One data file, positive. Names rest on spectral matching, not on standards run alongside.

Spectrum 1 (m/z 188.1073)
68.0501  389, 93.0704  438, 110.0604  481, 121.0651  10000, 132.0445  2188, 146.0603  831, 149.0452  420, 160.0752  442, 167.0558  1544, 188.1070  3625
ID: The ion is C12H14NO+. tR 225 s.
Annotated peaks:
- 93.0704 C7H9+ (loss of C5H5NO)
- 110.0604 C6H8NO+ (loss of C6H6)
- 121.0651 C8H9O+ (loss of C4H5N)
- 132.0445 C8H6NO+ (loss of C4H8)
- 146.0603 C9H8NO+ (loss of C3H6)
- 160.0752 C10H10NO+ (loss of C2H4)
- 188.1070 C12H14NO+ precursor

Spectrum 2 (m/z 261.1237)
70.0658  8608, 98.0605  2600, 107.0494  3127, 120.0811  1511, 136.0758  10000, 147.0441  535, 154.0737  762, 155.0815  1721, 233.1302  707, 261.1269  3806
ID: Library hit: cyclo(tyrosyl-prolyl); C14H16N2O3; [M+H]+; O=C1C(Cc2ccc(O)cc2)N=C(O)C2CCCN12. Class: Organic acids and derivatives > Carboxylic acids and derivatives. tR 225 s.
Annotated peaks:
- 70.0658 C4H8N+ pyrrolinium (proline/pyrrolidine immonium)
- 98.0605 C5H8NO+
- 107.0494 C7H7O+ hydroxybenzyl
- 136.0758 C8H10NO+ tyrosine immonium
- 147.0441 C9H7O2+
- 155.0815 C7H11N2O2+ from *C1N=C(O)C2CCCN2C1=O
- 261.1269 C14H17N2O3+ precursor

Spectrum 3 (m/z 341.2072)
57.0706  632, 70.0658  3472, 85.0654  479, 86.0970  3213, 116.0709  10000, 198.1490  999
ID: C17H29N2O5+; most likely C17H28N2O5 as [M+H]+. No structure assigned. Class: Carboxylic acids and derivatives. tR 225 s.
Possible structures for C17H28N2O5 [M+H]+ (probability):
- CCC(C)C(=O)C(=O)NC(C(=O)N1CCCC1C(=O)O)C(C)CC (in silico): 8%
- CCC(C)C(NC(=O)C(=O)CC(C)C)C(=O)N1CCCC1C(=O)O (in silico): 3%
- something else: 89%
Annotated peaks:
- 57.0706 C4H9+
- 70.0658 C4H8N+
- 85.0654 C5H9O+
- 86.0970 C5H12N+
- 116.0709 C5H10NO2+
- 198.1490 C11H20NO2+

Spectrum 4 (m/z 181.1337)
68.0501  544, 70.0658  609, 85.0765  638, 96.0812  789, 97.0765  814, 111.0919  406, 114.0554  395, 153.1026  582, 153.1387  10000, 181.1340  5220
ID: The ion is C10H17N2O+. Class: Carboxylic acids and derivatives. tR 226 s.
Annotated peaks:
- 68.0501 C4H6N+
- 70.0658 C4H8N+
- 85.0765 C4H9N2+ (loss of C6H8O)
- 96.0812 C6H10N+ (loss of C4H7NO)
- 97.0765 C5H9N2+ (loss of C5H8O)
- 111.0919 C6H11N2+ (loss of C4H6O)
- 153.1026 C8H13N2O+ (loss of C2H4)
- 153.1387 C9H17N2+ (loss of CO)
- 181.1340 C10H17N2O+ precursor

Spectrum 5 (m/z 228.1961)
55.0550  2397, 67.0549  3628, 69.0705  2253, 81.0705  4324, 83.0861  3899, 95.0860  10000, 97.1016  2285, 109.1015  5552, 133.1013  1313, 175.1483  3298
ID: The ion is C13H26NO2+. Class: Fatty Acyls. tR 227 s.
Annotated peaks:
- 55.0550 C4H7+
- 67.0549 C5H7+
- 69.0705 C5H9+
- 81.0705 C6H9+
- 83.0861 C6H11+
- 95.0860 C7H11+
- 97.1016 C7H13+
- 109.1015 C8H13+
- 133.1013 C10H13+ (loss of C3H13NO2)
- 175.1483 C13H19+ (loss of 2 H2O + NH3)

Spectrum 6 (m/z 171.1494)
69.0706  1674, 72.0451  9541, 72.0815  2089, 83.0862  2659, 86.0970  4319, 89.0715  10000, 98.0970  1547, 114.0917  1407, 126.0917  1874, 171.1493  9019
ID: C9H19N2O+; most likely C9H18N2O as [M+H]+. No structure assigned. tR 227 s.
Possible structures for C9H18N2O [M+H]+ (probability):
- 3-Cyclohexyl-1,1-dimethylurea, CN(C)C(=O)NC1CCCCC1: 23%
- something else: 77%
Annotated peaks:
- 69.0706 C5H9+
- 72.0451 C3H6NO+ (loss of C6H13N)
- 72.0815 C4H10N+ (loss of C5H9NO)
- 83.0862 C6H11+ (loss of C3H8N2O)
- 86.0970 C5H12N+ (loss of C4H7NO)
- 89.0715 C3H9N2O+ (loss of C6H10)
- 98.0970 C6H12N+ (loss of C3H7NO)
- 114.0917 C6H12NO+ (loss of C3H7N)
- 126.0917 C7H12NO+ (loss of C2H7N)
- 171.1493 C9H19N2O+ precursor

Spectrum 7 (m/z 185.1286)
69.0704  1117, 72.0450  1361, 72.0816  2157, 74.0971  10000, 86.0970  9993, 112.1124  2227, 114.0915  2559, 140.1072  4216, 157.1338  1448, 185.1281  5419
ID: The ion is C9H17N2O2+. Class: Carboxylic acids and derivatives. tR 229 s.
Possible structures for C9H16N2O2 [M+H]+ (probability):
- 3-methyl-6-(2-methylpropyl)piperazine-2,5-dione, CC(C)CC1NC(=O)C(C)NC1=O: 16%
- 3-[(2S)-Butan-2-yl]-6-methylpiperazine-2,5-dione, CCC(C)C1NC(=O)C(C)NC1=O: 8%
- something else: 76%
Annotated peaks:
- 69.0704 C5H9+
- 72.0450 C3H6NO+
- 72.0816 C4H10N+
- 74.0971 C4H12N+
- 86.0970 C5H12N+ (loss of C4H5NO2)
- 112.1124 C7H14N+ (loss of C2H3NO2)
- 114.0915 C6H12NO+ (loss of C3H5NO)
- 140.1072 C8H14NO+ (loss of CH3NO)
- 157.1338 C8H17N2O+ (loss of CO)
- 185.1281 C9H17N2O2+ precursor

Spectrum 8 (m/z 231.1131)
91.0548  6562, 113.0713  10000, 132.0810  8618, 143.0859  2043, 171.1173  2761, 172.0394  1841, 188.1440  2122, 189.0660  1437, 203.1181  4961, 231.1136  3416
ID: The ion is C13H15N2O2+. tR 230 s.
Annotated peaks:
- 91.0548 C7H7+
- 113.0713 C5H9N2O+
- 132.0810 C9H10N+ (loss of C4H5NO2)
- 143.0859 C11H11+ (loss of C2H4N2O2)
- 172.0394 C10H6NO2+ (loss of C3H9N)
- 189.0660 C10H9N2O2+ (loss of C3H6)
- 203.1181 C12H15N2O+ (loss of CO)
- 231.1136 C13H15N2O2+ precursor

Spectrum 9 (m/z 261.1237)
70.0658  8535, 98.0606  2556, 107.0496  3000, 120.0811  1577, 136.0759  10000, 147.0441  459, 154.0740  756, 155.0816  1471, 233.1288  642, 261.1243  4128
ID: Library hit: cyclo(tyrosyl-prolyl); C14H16N2O3; [M+H]+; O=C1C(Cc2ccc(O)cc2)N=C(O)C2CCCN12. (Organic acids and derivatives / Carboxylic acids and derivatives). tR 230 s.
Annotated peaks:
- 70.0658 C4H8N+ pyrrolinium (proline/pyrrolidine immonium)
- 98.0606 C5H8NO+
- 107.0496 C7H7O+ hydroxybenzyl
- 136.0759 C8H10NO+ tyrosine immonium
- 147.0441 C9H7O2+
- 155.0816 C7H11N2O2+ from *C1N=C(O)C2CCCN2C1=O
- 233.1288 C13H17N2O2+ (loss of CO)
- 261.1243 C14H17N2O3+ precursor

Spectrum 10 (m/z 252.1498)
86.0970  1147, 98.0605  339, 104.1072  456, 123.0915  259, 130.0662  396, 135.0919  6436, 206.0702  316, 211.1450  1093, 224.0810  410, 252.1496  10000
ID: The ion is C16H18N3+. tR 231 s.
Annotated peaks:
- 86.0970 C5H12N+
- 123.0915 C7H11N2+
- 130.0662 C9H8N+
- 135.0919 C8H11N2+
- 252.1496 C16H18N3+ precursor

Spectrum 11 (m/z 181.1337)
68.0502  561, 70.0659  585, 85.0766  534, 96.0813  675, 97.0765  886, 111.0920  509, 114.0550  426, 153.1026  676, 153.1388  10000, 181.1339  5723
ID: The ion is C10H17N2O+. Class: Carboxylic acids and derivatives. tR 232 s.
Annotated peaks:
- 68.0502 C4H6N+
- 70.0659 C4H8N+
- 85.0766 C4H9N2+ (loss of C6H8O)
- 96.0813 C6H10N+ (loss of C4H7NO)
- 97.0765 C5H9N2+ (loss of C5H8O)
- 111.0920 C6H11N2+ (loss of C4H6O)
- 153.1026 C8H13N2O+ (loss of C2H4)
- 153.1388 C9H17N2+ (loss of CO)
- 181.1339 C10H17N2O+ precursor

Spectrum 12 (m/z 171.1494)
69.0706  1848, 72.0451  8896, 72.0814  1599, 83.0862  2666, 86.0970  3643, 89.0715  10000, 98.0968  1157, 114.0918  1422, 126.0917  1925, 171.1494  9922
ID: C9H19N2O+; most likely C9H18N2O as [M+H]+. No structure assigned. tR 234 s.
Possible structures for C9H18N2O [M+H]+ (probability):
- 3-Cyclohexyl-1,1-dimethylurea, CN(C)C(=O)NC1CCCCC1: 23%
- something else: 77%
Annotated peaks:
- 69.0706 C5H9+
- 72.0451 C3H6NO+ (loss of C6H13N)
- 72.0814 C4H10N+ (loss of C5H9NO)
- 83.0862 C6H11+ (loss of C3H8N2O)
- 86.0970 C5H12N+ (loss of C4H7NO)
- 89.0715 C3H9N2O+ (loss of C6H10)
- 98.0968 C6H12N+ (loss of C3H7NO)
- 114.0918 C6H12NO+ (loss of C3H7N)
- 126.0917 C7H12NO+ (loss of C2H7N)
- 171.1494 C9H19N2O+ precursor

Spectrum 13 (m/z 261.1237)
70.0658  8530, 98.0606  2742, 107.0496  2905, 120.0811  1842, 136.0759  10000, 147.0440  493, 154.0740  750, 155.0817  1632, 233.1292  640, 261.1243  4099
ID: cyclo(tyrosyl-prolyl), C14H16N2O3, [M+H]+, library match (level 2). SMILES O=C1C(Cc2ccc(O)cc2)N=C(O)C2CCCN12. Compound class: Carboxylic acids and derivatives. tR 236 s.
Annotated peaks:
- 70.0658 C4H8N+ pyrrolinium (proline/pyrrolidine immonium)
- 98.0606 C5H8NO+
- 107.0496 C7H7O+ hydroxybenzyl
- 136.0759 C8H10NO+ tyrosine immonium
- 147.0440 C9H7O2+
- 155.0817 C7H11N2O2+ from *C1N=C(O)C2CCCN2C1=O
- 233.1292 C13H17N2O2+ (loss of CO)
- 261.1243 C14H17N2O3+ precursor

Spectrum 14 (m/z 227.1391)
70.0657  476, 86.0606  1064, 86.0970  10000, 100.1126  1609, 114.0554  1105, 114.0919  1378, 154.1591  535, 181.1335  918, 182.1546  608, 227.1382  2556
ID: The ion is C11H19N2O3+. Class: Carboxylic acids and derivatives. tR 236 s.
Annotated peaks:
- 70.0657 C4H8N+
- 86.0606 C4H8NO+
- 86.0970 C5H12N+
- 100.1126 C6H14N+
- 114.0554 C5H8NO2+
- 114.0919 C6H12NO+
- 181.1335 C10H17N2O+ (loss of CH2O2)
- 227.1382 C11H19N2O3+ precursor

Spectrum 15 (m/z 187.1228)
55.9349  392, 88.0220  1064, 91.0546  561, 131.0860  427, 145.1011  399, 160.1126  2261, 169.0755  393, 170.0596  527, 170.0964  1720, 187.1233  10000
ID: The ion is C12H15N2+. tR 236 s.
Annotated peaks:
- 91.0546 C7H7+ (loss of C5H8N2)
- 131.0860 C10H11+ (loss of C2H4N2)
- 145.1011 C11H13+ (loss of CH2N2)
- 160.1126 C11H14N+ (loss of HCN)
- 170.0964 C12H12N+ (loss of NH3)
- 187.1233 C12H15N2+ precursor

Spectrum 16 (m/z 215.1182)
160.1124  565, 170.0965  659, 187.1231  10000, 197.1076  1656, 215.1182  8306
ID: The ion is C13H15N2O+. tR 237 s.
Annotated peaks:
- 160.1124 C11H14N+ (loss of C2HNO)
- 170.0965 C12H12N+ (loss of CH3NO)
- 187.1231 C12H15N2+ (loss of CO)
- 197.1076 C13H13N2+ (loss of H2O)
- 215.1182 C13H15N2O+ precursor

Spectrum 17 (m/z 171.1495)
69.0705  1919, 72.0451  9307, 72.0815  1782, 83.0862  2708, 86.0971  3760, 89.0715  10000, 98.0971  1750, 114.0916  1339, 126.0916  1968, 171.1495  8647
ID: C9H19N2O+; most likely C9H18N2O as [M+H]+. No structure assigned. tR 239 s.
Possible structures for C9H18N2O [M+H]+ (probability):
- 3-Cyclohexyl-1,1-dimethylurea, CN(C)C(=O)NC1CCCCC1: 23%
- something else: 77%
Annotated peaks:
- 69.0705 C5H9+
- 72.0451 C3H6NO+ (loss of C6H13N)
- 72.0815 C4H10N+ (loss of C5H9NO)
- 83.0862 C6H11+ (loss of C3H8N2O)
- 86.0971 C5H12N+ (loss of C4H7NO)
- 89.0715 C3H9N2O+ (loss of C6H10)
- 98.0971 C6H12N+ (loss of C3H7NO)
- 114.0916 C6H12NO+ (loss of C3H7N)
- 126.0916 C7H12NO+ (loss of C2H7N)
- 171.1495 C9H19N2O+ precursor

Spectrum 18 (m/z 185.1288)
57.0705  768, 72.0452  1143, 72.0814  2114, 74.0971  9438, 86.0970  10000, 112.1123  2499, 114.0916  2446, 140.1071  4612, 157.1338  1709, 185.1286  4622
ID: The ion is C9H17N2O2+. Class: Carboxylic acids and derivatives. tR 240 s.
Possible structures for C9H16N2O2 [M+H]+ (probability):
- 3-methyl-6-(2-methylpropyl)piperazine-2,5-dione, CC(C)CC1NC(=O)C(C)NC1=O: 16%
- 3-[(2S)-Butan-2-yl]-6-methylpiperazine-2,5-dione, CCC(C)C1NC(=O)C(C)NC1=O: 8%
- something else: 76%
Annotated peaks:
- 57.0705 C4H9+
- 72.0452 C3H6NO+
- 72.0814 C4H10N+
- 74.0971 C4H12N+
- 86.0970 C5H12N+ (loss of C4H5NO2)
- 112.1123 C7H14N+ (loss of C2H3NO2)
- 114.0916 C6H12NO+ (loss of C3H5NO)
- 140.1071 C8H14NO+ (loss of CH3NO)
- 157.1338 C8H17N2O+ (loss of CO)
- 185.1286 C9H17N2O2+ precursor

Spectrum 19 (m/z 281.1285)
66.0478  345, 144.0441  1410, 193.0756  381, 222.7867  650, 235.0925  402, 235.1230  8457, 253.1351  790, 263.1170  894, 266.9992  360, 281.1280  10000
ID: The ion is C17H17N2O2+. tR 240 s.
Annotated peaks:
- 144.0441 C9H6NO+
- 193.0756 C13H9N2+ (loss of C4H8O2)
- 235.1230 C16H15N2+ (loss of CH2O2)
- 253.1351 C16H17N2O+ (loss of CO)
- 281.1280 C17H17N2O2+ precursor

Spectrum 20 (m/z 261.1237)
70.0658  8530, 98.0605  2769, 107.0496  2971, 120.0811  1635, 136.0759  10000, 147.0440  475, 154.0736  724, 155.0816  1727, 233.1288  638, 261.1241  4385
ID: Putatively cyclo(tyrosyl-prolyl) (C14H16N2O3, [M+H]+): c1cc(O)ccc1CC1N=C(O)C2CCCN2C1=O. Class: Organic acids and derivatives / Carboxylic acids and derivatives. tR 241 s.
Annotated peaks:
- 70.0658 C4H8N+ pyrrolinium (proline/pyrrolidine immonium)
- 98.0605 C5H8NO+
- 107.0496 C7H7O+ hydroxybenzyl
- 136.0759 C8H10NO+ tyrosine immonium
- 147.0440 C9H7O2+
- 155.0816 C7H11N2O2+ from *C1N=C(O)C2CCCN2C1=O
- 233.1288 C13H17N2O2+ (loss of CO)
- 261.1241 C14H17N2O3+ precursor

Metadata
Organism: Bacillus subtilis
Treatment: untreated control
Project: ChemProp2-Xenobiotic Metabolism
